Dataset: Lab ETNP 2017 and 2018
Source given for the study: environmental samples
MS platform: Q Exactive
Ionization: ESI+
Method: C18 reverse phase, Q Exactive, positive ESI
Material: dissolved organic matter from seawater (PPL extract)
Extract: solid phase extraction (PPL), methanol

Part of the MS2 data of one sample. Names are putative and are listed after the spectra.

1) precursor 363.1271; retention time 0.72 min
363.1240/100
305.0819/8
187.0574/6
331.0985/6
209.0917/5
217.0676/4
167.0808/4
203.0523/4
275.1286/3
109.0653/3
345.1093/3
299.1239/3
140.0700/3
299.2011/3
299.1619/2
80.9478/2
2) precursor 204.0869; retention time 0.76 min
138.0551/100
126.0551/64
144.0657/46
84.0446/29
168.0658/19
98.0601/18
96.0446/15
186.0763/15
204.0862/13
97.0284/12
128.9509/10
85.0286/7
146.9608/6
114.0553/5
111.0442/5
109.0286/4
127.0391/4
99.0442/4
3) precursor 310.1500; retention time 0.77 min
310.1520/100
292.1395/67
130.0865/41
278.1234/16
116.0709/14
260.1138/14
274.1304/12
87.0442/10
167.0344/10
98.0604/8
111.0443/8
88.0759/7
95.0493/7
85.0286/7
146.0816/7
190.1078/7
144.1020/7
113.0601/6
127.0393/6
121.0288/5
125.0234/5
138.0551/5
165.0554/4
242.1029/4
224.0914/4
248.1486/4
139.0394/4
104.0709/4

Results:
1 (363.1271): No annotation.
2 (204.0869): Ion formula C8H14NO5+; adduct and structure open.
Peaks:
  84.0446: C4H6NO+ (C4H8O4 lost)
  85.0286: C4H5O2+ (C4H9NO3 lost)
  96.0446: C5H6NO+ (C3H8O4 lost)
  97.0284: C5H5O2+ (C3H9NO3 lost)
  98.0601: C5H8NO+ (C3H6O4 lost)
  99.0442: C5H7O2+ (C3H7NO3 lost)
  109.0286: C6H5O2+ (C2H9NO3 lost)
  111.0442: C6H7O2+ (C2H7NO3 lost)
  114.0553: C5H8NO2+ (C3H6O3 lost)
  126.0551: C6H8NO2+ (C2H6O3 lost)
  127.0391: C6H7O3+ (C2H7NO2 lost)
  138.0551: C7H8NO2+ (CH6O3 lost)
  144.0657: C6H10NO3+ (C2H4O2 lost)
  168.0658: C8H10NO3+ (2 H2O lost)
  186.0763: C8H12NO4+ (H2O lost)
  204.0862: C8H14NO5+ (precursor)
3 (310.1500): Unknown.
